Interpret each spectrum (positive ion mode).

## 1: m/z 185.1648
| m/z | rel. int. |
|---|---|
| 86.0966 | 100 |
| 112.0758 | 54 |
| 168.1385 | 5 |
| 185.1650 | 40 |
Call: Composition C10H21N2O+; not identified further. Eluted at 396 s.
Annotated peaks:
- m/z 86.0966 C5H12N+ (C5H9NO lost)
- m/z 112.0758 C6H10NO+ (C4H11N lost)
- m/z 168.1385 C10H18NO+ (NH3 lost)
- m/z 185.1650 C10H21N2O+ precursor

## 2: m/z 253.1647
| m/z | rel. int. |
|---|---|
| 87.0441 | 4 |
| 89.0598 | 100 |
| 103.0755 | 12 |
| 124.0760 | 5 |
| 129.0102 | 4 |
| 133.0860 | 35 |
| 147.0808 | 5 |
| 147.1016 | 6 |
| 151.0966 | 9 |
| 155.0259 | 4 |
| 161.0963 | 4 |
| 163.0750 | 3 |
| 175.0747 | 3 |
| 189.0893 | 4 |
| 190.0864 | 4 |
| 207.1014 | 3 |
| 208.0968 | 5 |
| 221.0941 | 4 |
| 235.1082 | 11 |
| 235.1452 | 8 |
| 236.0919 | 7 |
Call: Likely formula C11H24O6 ([M+H]+, ion C11H25O6+). Class: Organooxygen compounds. Eluted at 178 s.
Annotated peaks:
- m/z 87.0441 C4H7O2+
- m/z 89.0598 C4H9O2+
- m/z 103.0755 C5H11O2+
- m/z 133.0860 C6H13O3+
- m/z 147.1016 C7H15O3+
- m/z 151.0966 C6H15O4+

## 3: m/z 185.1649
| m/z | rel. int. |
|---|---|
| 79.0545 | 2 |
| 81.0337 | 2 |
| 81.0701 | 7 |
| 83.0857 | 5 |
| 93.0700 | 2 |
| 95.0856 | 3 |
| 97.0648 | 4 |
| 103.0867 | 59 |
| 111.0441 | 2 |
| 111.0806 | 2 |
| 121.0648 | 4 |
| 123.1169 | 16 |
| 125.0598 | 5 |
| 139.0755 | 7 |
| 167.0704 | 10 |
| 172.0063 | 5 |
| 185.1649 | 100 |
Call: Composition C10H21N2O+; not identified further. Eluted at 226 s.
Annotated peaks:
- m/z 81.0337 C5H5O+
- m/z 81.0701 C6H9+
- m/z 83.0857 C6H11+
- m/z 95.0856 C7H11+ (C3H10N2O lost)
- m/z 97.0648 C6H9O+ (C4H12N2 lost)
- m/z 103.0867 C4H11N2O+ (C6H10 lost)
- m/z 123.1169 C9H15+ (CH6N2O lost)
- m/z 185.1649 C10H21N2O+ precursor

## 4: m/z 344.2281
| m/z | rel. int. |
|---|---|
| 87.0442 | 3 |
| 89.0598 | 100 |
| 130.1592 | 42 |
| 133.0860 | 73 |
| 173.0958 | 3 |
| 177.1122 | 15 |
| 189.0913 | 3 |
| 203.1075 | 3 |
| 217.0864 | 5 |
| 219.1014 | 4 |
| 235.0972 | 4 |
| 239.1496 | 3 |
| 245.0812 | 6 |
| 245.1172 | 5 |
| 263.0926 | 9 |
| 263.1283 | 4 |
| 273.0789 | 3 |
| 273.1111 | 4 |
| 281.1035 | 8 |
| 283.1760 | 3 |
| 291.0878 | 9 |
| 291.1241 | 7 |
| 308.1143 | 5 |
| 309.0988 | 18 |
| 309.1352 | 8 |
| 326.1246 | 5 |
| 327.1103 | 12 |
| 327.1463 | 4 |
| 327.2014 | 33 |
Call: Composition C14H34NO8+; not identified further. Eluted at 168 s.
Annotated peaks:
- m/z 89.0598 C4H9O2+
- m/z 133.0860 C6H13O3+
- m/z 177.1122 C8H17O4+
- m/z 327.2014 C14H31O8+ (NH3 lost)

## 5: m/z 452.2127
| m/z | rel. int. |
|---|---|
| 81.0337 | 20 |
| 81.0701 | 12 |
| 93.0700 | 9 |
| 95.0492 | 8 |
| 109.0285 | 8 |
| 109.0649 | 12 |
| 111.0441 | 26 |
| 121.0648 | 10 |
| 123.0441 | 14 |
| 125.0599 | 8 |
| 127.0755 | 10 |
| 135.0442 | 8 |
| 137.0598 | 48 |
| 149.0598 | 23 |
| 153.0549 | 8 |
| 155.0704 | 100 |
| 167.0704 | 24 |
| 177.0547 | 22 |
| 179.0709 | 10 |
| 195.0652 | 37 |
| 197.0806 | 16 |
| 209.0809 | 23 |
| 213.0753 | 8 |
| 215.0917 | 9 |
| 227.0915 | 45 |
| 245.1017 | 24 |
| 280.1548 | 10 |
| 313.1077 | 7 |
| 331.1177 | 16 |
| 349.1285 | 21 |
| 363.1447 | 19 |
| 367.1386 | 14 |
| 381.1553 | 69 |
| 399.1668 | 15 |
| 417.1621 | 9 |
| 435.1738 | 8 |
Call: Likely formula C19H30O11 ([M+NH4]+, ion C19H34NO11+). Eluted at 245 s.
Annotated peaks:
- m/z 81.0337 C5H5O+
- m/z 81.0701 C6H9+
- m/z 93.0700 C7H9+
- m/z 95.0492 C6H7O+
- m/z 109.0285 C6H5O2+
- m/z 109.0649 C7H9O+
- m/z 111.0441 C6H7O2+
- m/z 121.0648 C8H9O+
- m/z 123.0441 C7H7O2+
- m/z 125.0599 C7H9O2+
- m/z 127.0755 C7H11O2+
- m/z 135.0442 C8H7O2+
- m/z 137.0598 C8H9O2+
- m/z 149.0598 C9H9O2+
- m/z 153.0549 C8H9O3+
- m/z 155.0704 C8H11O3+
- m/z 167.0704 C9H11O3+
- m/z 177.0547 C10H9O3+
- m/z 179.0709 C10H11O3+
- m/z 195.0652 C10H11O4+
- m/z 197.0806 C10H13O4+
- m/z 209.0809 C11H13O4+
- m/z 213.0753 C10H13O5+
- m/z 215.0917 C10H15O5+
- m/z 227.0915 C11H15O5+
- m/z 245.1017 C11H17O6+
- m/z 349.1285 C18H21O7+
- m/z 363.1447 C19H23O7+ (H11NO4 lost)
- m/z 367.1386 C18H23O8+ (CH11NO3 lost)
- m/z 381.1553 C19H25O8+ (H9NO3 lost)

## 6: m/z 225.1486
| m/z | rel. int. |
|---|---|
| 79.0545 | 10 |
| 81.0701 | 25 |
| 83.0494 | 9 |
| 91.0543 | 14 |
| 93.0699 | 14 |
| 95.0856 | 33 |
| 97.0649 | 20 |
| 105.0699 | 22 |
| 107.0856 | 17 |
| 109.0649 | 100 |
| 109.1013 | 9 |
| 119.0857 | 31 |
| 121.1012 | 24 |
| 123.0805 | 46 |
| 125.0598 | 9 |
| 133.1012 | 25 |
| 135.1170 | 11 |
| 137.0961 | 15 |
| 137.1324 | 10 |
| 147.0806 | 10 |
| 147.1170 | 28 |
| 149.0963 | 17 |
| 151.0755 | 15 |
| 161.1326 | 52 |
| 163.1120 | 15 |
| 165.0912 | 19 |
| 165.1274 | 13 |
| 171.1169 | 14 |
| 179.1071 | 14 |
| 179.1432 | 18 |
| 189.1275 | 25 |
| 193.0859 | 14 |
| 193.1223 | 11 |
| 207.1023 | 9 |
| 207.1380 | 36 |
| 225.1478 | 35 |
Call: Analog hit: Walleminone | C=C1CC(O)C(O)C(C)C(=O)CC2C1CC2(C)C | [M+H]+ | delta -28.0313 | -C2H4. Likely C13H20O3, observed as [M+H]+. The link is tentative. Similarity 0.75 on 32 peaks. Eluted at 376 s.
Annotated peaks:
- m/z 79.0545 C6H7+
- m/z 81.0701 C6H9+
- m/z 83.0494 C5H7O+
- m/z 91.0543 C7H7+
- m/z 93.0699 C7H9+
- m/z 95.0856 C7H11+
- m/z 97.0649 C6H9O+
- m/z 105.0699 C8H9+
- m/z 107.0856 C8H11+
- m/z 109.0649 C7H9O+
- m/z 109.1013 C8H13+
- m/z 119.0857 C9H11+
- m/z 121.1012 C9H13+
- m/z 123.0805 C8H11O+
- m/z 125.0598 C7H9O2+
- m/z 133.1012 C10H13+ (C3H8O3 lost)
- m/z 135.1170 C10H15+ (C3H6O3 lost)
- m/z 137.0961 C9H13O+ (C4H8O2 lost)
- m/z 147.1170 C11H15+ (C2H6O3 lost)
- m/z 149.0963 C10H13O+ (C3H8O2 lost)
- m/z 151.0755 C9H11O2+ (C4H10O lost)
- m/z 161.1326 C12H17+ (CH2O2 + H2O lost)
- m/z 163.1120 C11H15O+ (C2H6O2 lost)
- m/z 165.0912 C10H13O2+ (C3H8O lost)
- m/z 179.1071 C11H15O2+ (C2H6O lost)
- m/z 179.1432 C12H19O+ (CH2O2 lost)
- m/z 189.1275 C13H17O+ (2 H2O lost)
- m/z 207.1380 C13H19O2+ (H2O lost)
- m/z 225.1478 C13H21O3+ precursor

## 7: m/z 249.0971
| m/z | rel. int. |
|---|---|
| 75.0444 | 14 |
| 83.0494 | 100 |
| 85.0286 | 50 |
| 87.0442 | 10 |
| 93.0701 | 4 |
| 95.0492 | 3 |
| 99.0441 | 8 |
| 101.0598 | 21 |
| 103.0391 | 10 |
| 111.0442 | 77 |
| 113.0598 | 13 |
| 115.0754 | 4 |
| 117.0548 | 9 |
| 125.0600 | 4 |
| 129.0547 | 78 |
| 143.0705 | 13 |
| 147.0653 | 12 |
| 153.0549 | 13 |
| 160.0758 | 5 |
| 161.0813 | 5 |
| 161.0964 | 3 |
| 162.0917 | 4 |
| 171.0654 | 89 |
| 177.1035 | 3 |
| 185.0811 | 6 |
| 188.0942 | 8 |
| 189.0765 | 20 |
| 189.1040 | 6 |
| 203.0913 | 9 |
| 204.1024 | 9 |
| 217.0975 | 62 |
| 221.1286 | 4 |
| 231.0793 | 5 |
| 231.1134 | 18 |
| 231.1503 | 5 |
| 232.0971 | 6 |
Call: Likely formula C10H16O7 ([M+H]+, ion C10H17O7+). Eluted at 188 s.
Annotated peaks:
- m/z 75.0444 C3H7O2+
- m/z 83.0494 C5H7O+
- m/z 85.0286 C4H5O2+
- m/z 87.0442 C4H7O2+
- m/z 99.0441 C5H7O2+
- m/z 101.0598 C5H9O2+
- m/z 103.0391 C4H7O3+
- m/z 111.0442 C6H7O2+
- m/z 113.0598 C6H9O2+
- m/z 117.0548 C5H9O3+
- m/z 125.0600 C7H9O2+
- m/z 129.0547 C6H9O3+
- m/z 143.0705 C7H11O3+
- m/z 147.0653 C6H11O4+
- m/z 153.0549 C8H9O3+ (C2H8O4 lost)
- m/z 161.0813 C7H13O4+ (C3H4O3 lost)
- m/z 171.0654 C8H11O4+ (C2H6O3 lost)
- m/z 185.0811 C9H13O4+ (CH2O2 + H2O lost)
- m/z 189.0765 C8H13O5+ (C2H4O2 lost)
- m/z 203.0913 C9H15O5+ (CH2O2 lost)

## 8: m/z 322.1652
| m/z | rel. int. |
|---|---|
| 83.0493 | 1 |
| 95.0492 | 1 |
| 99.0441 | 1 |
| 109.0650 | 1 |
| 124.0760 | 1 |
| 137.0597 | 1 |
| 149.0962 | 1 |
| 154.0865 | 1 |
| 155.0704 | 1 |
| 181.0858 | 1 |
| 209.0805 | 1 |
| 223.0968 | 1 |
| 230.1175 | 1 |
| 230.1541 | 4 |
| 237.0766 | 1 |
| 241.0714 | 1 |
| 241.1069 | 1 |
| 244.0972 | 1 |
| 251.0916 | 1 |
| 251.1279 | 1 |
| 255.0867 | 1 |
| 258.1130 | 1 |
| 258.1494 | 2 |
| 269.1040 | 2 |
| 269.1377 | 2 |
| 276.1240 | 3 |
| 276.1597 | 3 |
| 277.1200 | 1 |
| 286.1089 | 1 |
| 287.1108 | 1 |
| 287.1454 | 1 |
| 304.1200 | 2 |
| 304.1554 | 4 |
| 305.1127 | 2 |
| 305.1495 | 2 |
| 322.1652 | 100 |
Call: Likely formula C17H23NO5 ([M+H]+, ion C17H24NO5+). Eluted at 190 s.
Annotated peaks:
- m/z 83.0493 C5H7O+
- m/z 95.0492 C6H7O+
- m/z 99.0441 C5H7O2+
- m/z 109.0650 C7H9O+
- m/z 124.0760 C7H10NO+
- m/z 137.0597 C8H9O2+
- m/z 149.0962 C10H13O+
- m/z 154.0865 C8H12NO2+
- m/z 155.0704 C8H11O3+
- m/z 181.0858 C10H13O3+
- m/z 209.0805 C11H13O4+
- m/z 223.0968 C12H15O4+ (C5H9NO lost)
- m/z 230.1175 C14H16NO2+ (C3H8O3 lost)
- m/z 230.1541 C15H20NO+ (C2H4O4 lost)
- m/z 237.0766 C12H13O5+ (C5H11N lost)
- m/z 241.1069 C12H17O5+ (C5H7N lost)
- m/z 244.0972 C14H14NO3+ (C3H10O2 lost)
- m/z 251.0916 C13H15O5+ (C4H9N lost)
- m/z 251.1279 C14H19O4+ (C3H5NO lost)
- m/z 258.1130 C15H16NO3+ (C2H8O2 lost)
- m/z 258.1494 C16H20NO2+ (CH2O2 + H2O lost)
- m/z 269.1377 C14H21O5+ (C3H3N lost)
- m/z 276.1240 C15H18NO4+ (C2H6O lost)
- m/z 276.1597 C16H22NO3+ (CH2O2 lost)
- m/z 304.1554 C17H22NO4+ (H2O lost)
- m/z 322.1652 C17H24NO5+ precursor

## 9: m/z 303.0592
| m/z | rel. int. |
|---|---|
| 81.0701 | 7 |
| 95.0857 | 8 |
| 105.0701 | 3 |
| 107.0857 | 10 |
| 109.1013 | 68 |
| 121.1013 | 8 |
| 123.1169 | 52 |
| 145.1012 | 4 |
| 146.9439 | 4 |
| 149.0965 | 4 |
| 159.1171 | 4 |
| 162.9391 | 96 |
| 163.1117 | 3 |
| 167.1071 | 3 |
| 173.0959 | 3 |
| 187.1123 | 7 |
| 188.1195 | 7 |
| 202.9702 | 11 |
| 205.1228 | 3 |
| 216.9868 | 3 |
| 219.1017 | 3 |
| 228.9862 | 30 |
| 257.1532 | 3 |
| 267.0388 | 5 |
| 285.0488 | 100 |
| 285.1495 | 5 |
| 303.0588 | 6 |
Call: Likely formula C13H19BrO3 ([M+H]+, ion C13H20BrO3+). Eluted at 394 s.
Annotated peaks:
- m/z 81.0701 C6H9+
- m/z 95.0857 C7H11+
- m/z 107.0857 C8H11+
- m/z 109.1013 C8H13+
- m/z 121.1013 C9H13+
- m/z 123.1169 C9H15+
- m/z 149.0965 C10H13O+
- m/z 162.9391 C4H4BrO2+
- m/z 187.1123 C13H15O+
- m/z 202.9702 C7H8BrO2+
- m/z 228.9862 C9H10BrO2+ (C4H10O lost)
- m/z 267.0388 C13H16BrO+ (2 H2O lost)
- m/z 285.0488 C13H18BrO2+ (H2O lost)
- m/z 303.0588 C13H20BrO3+ precursor

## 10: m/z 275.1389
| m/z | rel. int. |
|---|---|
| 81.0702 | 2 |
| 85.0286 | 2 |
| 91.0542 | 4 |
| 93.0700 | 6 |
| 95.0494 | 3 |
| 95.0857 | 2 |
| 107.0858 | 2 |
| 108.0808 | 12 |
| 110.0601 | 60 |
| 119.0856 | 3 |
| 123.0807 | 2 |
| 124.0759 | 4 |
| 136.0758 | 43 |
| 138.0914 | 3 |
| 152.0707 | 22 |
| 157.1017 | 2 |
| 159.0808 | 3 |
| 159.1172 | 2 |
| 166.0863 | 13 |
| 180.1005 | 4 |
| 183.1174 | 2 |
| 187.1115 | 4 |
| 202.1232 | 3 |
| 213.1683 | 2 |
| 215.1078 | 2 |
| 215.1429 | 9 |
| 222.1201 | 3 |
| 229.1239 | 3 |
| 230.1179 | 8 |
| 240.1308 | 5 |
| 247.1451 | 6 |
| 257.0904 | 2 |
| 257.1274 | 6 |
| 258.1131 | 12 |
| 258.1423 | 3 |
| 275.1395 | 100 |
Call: Composition C15H19N2O3+; not identified further. Eluted at 316 s.
Annotated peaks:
- m/z 91.0542 C7H7+
- m/z 93.0700 C7H9+
- m/z 95.0494 C6H7O+
- m/z 108.0808 C7H10N+
- m/z 110.0601 C6H8NO+
- m/z 119.0856 C9H11+
- m/z 124.0759 C7H10NO+
- m/z 136.0758 C8H10NO+
- m/z 138.0914 C8H12NO+
- m/z 152.0707 C8H10NO2+
- m/z 159.0808 C11H11O+
- m/z 166.0863 C9H12NO2+
- m/z 187.1115 C13H15O+ (C2H4N2O2 lost)
- m/z 202.1232 C13H16NO+ (C2H3NO2 lost)
- m/z 230.1179 C14H16NO2+ (CH3NO lost)
- m/z 247.1451 C14H19N2O2+ (CO lost)
- m/z 258.1131 C15H16NO3+ (NH3 lost)
- m/z 275.1395 C15H19N2O3+ precursor

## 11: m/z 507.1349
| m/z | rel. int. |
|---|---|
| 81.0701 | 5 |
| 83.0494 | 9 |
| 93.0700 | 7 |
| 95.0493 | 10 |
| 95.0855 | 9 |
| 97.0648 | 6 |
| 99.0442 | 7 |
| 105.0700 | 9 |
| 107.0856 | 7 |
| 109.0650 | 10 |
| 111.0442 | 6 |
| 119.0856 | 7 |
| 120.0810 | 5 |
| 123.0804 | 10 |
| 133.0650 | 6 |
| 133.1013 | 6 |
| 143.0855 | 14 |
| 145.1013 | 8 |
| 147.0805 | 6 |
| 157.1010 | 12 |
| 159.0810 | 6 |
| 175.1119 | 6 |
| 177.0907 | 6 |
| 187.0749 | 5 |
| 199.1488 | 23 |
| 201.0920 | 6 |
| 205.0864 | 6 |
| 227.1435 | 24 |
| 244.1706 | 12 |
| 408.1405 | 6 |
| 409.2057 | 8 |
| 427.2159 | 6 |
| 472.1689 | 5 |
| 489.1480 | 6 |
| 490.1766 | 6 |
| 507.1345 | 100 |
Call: The ion is best explained as C20H27O15+. Eluted at 269 s.
Annotated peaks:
- m/z 81.0701 C6H9+
- m/z 83.0494 C5H7O+
- m/z 93.0700 C7H9+
- m/z 95.0493 C6H7O+
- m/z 95.0855 C7H11+
- m/z 97.0648 C6H9O+
- m/z 99.0442 C5H7O2+
- m/z 105.0700 C8H9+
- m/z 107.0856 C8H11+
- m/z 109.0650 C7H9O+
- m/z 111.0442 C6H7O2+
- m/z 119.0856 C9H11+
- m/z 123.0804 C8H11O+
- m/z 133.0650 C9H9O+
- m/z 133.1013 C10H13+
- m/z 143.0855 C11H11+
- m/z 145.1013 C11H13+
- m/z 147.0805 C10H11O+
- m/z 157.1010 C12H13+
- m/z 159.0810 C11H11O+
- m/z 175.1119 C12H15O+
- m/z 177.0907 C11H13O2+
- m/z 187.0749 C12H11O2+
- m/z 199.1488 C15H19+
- m/z 201.0920 C13H13O2+
- m/z 205.0864 C12H13O3+
- m/z 227.1435 C16H19O+
- m/z 507.1345 C20H27O15+ precursor

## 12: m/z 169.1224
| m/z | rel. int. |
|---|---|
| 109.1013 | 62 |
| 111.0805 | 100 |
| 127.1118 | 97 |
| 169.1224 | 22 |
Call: Composition C10H17O2+; not identified further. Eluted at 269 s.
Annotated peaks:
- m/z 109.1013 C8H13+ (C2H4O2 lost)
- m/z 111.0805 C7H11O+ (C3H6O lost)
- m/z 127.1118 C8H15O+ (C2H2O lost)
- m/z 169.1224 C10H17O2+ precursor

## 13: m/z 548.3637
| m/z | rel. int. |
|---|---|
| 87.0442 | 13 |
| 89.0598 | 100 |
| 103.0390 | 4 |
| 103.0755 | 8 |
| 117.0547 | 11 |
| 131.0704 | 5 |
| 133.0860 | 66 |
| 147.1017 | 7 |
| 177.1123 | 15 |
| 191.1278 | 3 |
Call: Likely formula C24H50O12 ([M+NH4]+, ion C24H54NO12+). Class: Organooxygen compounds. Eluted at 289 s.
Annotated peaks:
- m/z 87.0442 C4H7O2+
- m/z 89.0598 C4H9O2+
- m/z 103.0390 C4H7O3+
- m/z 103.0755 C5H11O2+
- m/z 117.0547 C5H9O3+
- m/z 131.0704 C6H11O3+
- m/z 133.0860 C6H13O3+
- m/z 147.1017 C7H15O3+
- m/z 177.1123 C8H17O4+

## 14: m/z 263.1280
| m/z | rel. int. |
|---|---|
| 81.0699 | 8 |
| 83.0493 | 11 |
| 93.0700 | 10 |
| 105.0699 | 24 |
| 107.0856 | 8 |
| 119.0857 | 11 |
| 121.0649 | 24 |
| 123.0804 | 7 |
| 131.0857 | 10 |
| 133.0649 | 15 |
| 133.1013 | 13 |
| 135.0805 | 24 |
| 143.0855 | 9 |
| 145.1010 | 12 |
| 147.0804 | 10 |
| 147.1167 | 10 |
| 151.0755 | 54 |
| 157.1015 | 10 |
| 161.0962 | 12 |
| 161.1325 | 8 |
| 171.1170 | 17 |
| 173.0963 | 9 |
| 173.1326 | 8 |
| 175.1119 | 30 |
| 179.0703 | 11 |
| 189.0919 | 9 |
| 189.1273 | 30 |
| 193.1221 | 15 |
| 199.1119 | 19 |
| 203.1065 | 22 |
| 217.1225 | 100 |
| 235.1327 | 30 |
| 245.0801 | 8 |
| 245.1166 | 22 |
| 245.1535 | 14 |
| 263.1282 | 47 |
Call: Level 3: related to the [M+H]+ ion of Terrecyclic Acid, C=C1C(=O)CC2C3CCC(C(=O)O)C12CC3(C)C, with +O -H2 (+13.9793 Da). So [M+H]+ of C15H18O4. Treat the relationship as a lead only. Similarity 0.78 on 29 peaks. Eluted at 372 s.
Annotated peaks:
- m/z 93.0700 C7H9+
- m/z 105.0699 C8H9+
- m/z 107.0856 C8H11+
- m/z 119.0857 C9H11+
- m/z 121.0649 C8H9O+
- m/z 123.0804 C8H11O+
- m/z 131.0857 C10H11+
- m/z 133.0649 C9H9O+
- m/z 133.1013 C10H13+
- m/z 135.0805 C9H11O+
- m/z 143.0855 C11H11+
- m/z 145.1010 C11H13+
- m/z 147.0804 C10H11O+
- m/z 147.1167 C11H15+
- m/z 151.0755 C9H11O2+
- m/z 157.1015 C12H13+
- m/z 161.0962 C11H13O+
- m/z 161.1325 C12H17+
- m/z 171.1170 C13H15+ (C2H4O4 lost)
- m/z 173.0963 C12H13O+ (C3H6O3 lost)
- m/z 175.1119 C12H15O+ (C3H4O3 lost)
- m/z 179.0703 C10H11O3+ (C5H8O lost)
- m/z 189.0919 C12H13O2+ (C3H6O2 lost)
- m/z 189.1273 C13H17O+ (C2H2O3 lost)
- m/z 199.1119 C14H15O+ (CH2O2 + H2O lost)
- m/z 203.1065 C13H15O2+ (C2H4O2 lost)
- m/z 217.1225 C14H17O2+ (CH2O2 lost)
- m/z 235.1327 C14H19O3+ (CO lost)
- m/z 245.1166 C15H17O3+ (H2O lost)
- m/z 263.1282 C15H19O4+ precursor

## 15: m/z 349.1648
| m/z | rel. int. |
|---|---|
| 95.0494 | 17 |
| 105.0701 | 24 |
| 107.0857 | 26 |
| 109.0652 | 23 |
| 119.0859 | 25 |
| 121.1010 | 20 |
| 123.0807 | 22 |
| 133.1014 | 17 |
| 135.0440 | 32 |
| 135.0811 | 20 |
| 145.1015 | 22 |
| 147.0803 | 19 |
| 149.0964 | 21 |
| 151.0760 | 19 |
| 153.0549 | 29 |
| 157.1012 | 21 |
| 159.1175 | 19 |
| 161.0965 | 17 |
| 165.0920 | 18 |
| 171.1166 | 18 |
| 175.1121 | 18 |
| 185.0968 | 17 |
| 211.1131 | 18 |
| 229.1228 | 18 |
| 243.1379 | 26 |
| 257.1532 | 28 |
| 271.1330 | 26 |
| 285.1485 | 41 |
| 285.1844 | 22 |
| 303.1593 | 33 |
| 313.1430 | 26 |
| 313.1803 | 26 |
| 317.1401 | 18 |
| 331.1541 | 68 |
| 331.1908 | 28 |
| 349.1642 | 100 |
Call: Composition C19H25O6+; not identified further. Eluted at 391 s.
Annotated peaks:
- m/z 95.0494 C6H7O+
- m/z 105.0701 C8H9+
- m/z 107.0857 C8H11+
- m/z 109.0652 C7H9O+
- m/z 119.0859 C9H11+
- m/z 121.1010 C9H13+
- m/z 123.0807 C8H11O+
- m/z 133.1014 C10H13+
- m/z 135.0440 C8H7O2+
- m/z 135.0811 C9H11O+
- m/z 145.1015 C11H13+
- m/z 147.0803 C10H11O+
- m/z 149.0964 C10H13O+
- m/z 151.0760 C9H11O2+
- m/z 153.0549 C8H9O3+
- m/z 157.1012 C12H13+
- m/z 159.1175 C12H15+
- m/z 161.0965 C11H13O+
- m/z 165.0920 C10H13O2+
- m/z 171.1166 C13H15+
- m/z 175.1121 C12H15O+
- m/z 185.0968 C13H13O+
- m/z 229.1228 C15H17O2+
- m/z 243.1379 C16H19O2+
- m/z 257.1532 C17H21O2+ (C2H4O4 lost)
- m/z 271.1330 C17H19O3+ (C2H6O3 lost)
- m/z 285.1485 C18H21O3+ (CH2O2 + H2O lost)
- m/z 303.1593 C18H23O4+ (CH2O2 lost)
- m/z 313.1430 C19H21O4+ (2 H2O lost)
- m/z 331.1541 C19H23O5+ (H2O lost)
- m/z 349.1642 C19H25O6+ precursor

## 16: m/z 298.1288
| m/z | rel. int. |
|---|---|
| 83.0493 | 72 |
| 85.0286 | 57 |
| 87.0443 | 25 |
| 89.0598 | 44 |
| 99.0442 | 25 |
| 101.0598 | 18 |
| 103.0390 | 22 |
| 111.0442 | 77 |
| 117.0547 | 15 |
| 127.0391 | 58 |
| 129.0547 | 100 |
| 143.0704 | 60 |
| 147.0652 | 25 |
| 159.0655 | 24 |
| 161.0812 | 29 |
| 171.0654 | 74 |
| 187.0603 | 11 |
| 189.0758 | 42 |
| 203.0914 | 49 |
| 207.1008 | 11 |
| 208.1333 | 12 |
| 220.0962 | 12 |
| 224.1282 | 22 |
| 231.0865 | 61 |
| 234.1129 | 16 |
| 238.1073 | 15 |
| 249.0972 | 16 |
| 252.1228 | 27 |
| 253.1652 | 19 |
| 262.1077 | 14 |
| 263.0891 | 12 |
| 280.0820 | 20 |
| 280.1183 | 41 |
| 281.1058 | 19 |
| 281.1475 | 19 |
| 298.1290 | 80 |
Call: Composition C14H20NO6+; not identified further. Eluted at 178 s.
Annotated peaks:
- m/z 83.0493 C5H7O+
- m/z 85.0286 C4H5O2+
- m/z 87.0443 C4H7O2+
- m/z 89.0598 C4H9O2+
- m/z 99.0442 C5H7O2+
- m/z 101.0598 C5H9O2+
- m/z 103.0390 C4H7O3+
- m/z 111.0442 C6H7O2+
- m/z 117.0547 C5H9O3+
- m/z 127.0391 C6H7O3+
- m/z 129.0547 C6H9O3+
- m/z 143.0704 C7H11O3+
- m/z 147.0652 C6H11O4+
- m/z 159.0655 C7H11O4+
- m/z 161.0812 C7H13O4+
- m/z 171.0654 C8H11O4+
- m/z 187.0603 C8H11O5+
- m/z 189.0758 C8H13O5+
- m/z 203.0914 C9H15O5+ (C5H5NO lost)
- m/z 207.1008 C12H15O3+ (C2H5NO3 lost)
- m/z 208.1333 C12H18NO2+ (C2H2O4 lost)
- m/z 220.0962 C12H14NO3+ (C2H6O3 lost)
- m/z 224.1282 C12H18NO3+ (C2H2O3 lost)
- m/z 231.0865 C10H15O6+ (C4H5N lost)
- m/z 234.1129 C13H16NO3+ (CH2O2 + H2O lost)
- m/z 238.1073 C12H16NO4+ (C2H4O2 lost)
- m/z 252.1228 C13H18NO4+ (CH2O2 lost)
- m/z 262.1077 C14H16NO4+ (2 H2O lost)
- m/z 280.1183 C14H18NO5+ (H2O lost)
- m/z 298.1290 C14H20NO6+ precursor

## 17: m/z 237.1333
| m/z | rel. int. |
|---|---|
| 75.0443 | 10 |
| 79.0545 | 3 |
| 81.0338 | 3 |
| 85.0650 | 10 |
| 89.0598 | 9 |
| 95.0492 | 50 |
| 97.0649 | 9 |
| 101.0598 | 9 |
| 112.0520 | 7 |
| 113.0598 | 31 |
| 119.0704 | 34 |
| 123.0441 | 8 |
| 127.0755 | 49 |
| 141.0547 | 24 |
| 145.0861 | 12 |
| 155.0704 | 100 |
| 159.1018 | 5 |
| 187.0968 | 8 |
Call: Likely formula C10H20O6 ([M+H]+, ion C10H21O6+). Eluted at 210 s.
Annotated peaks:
- m/z 75.0443 C3H7O2+
- m/z 85.0650 C5H9O+
- m/z 89.0598 C4H9O2+
- m/z 95.0492 C6H7O+
- m/z 97.0649 C6H9O+
- m/z 101.0598 C5H9O2+
- m/z 113.0598 C6H9O2+
- m/z 119.0704 C5H11O3+
- m/z 123.0441 C7H7O2+
- m/z 127.0755 C7H11O2+
- m/z 141.0547 C7H9O3+ (C3H12O3 lost)
- m/z 145.0861 C7H13O3+ (C3H8O3 lost)
- m/z 155.0704 C8H11O3+ (C2H10O3 lost)
- m/z 159.1018 C8H15O3+ (C2H6O3 lost)
- m/z 187.0968 C9H15O4+ (CH6O2 lost)

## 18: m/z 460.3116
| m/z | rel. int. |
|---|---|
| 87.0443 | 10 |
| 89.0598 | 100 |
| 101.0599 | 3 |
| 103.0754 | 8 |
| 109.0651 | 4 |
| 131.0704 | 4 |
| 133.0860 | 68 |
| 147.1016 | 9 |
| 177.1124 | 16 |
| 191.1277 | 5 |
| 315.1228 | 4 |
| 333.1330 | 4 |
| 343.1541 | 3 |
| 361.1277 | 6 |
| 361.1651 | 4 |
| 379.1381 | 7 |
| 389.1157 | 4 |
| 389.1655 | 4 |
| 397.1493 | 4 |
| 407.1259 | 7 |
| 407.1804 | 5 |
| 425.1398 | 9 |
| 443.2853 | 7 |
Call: Likely formula C20H42O10 ([M+NH4]+, ion C20H46NO10+). Class: Organooxygen compounds. Eluted at 271 s.
Annotated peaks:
- m/z 87.0443 C4H7O2+
- m/z 89.0598 C4H9O2+
- m/z 103.0754 C5H11O2+
- m/z 133.0860 C6H13O3+
- m/z 147.1016 C7H15O3+
- m/z 177.1124 C8H17O4+
- m/z 191.1277 C9H19O4+
- m/z 443.2853 C20H43O10+ (NH3 lost)

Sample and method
Source given for the study: Ocean Environmental Samples
Instrument: Q Exactive
Study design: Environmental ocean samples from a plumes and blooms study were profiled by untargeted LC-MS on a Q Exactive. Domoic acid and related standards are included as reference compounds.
Method: Q Exactive LC-MS
Project: 220420 PlumesBlooms EnvMetabOrbi
Tags: Ocean
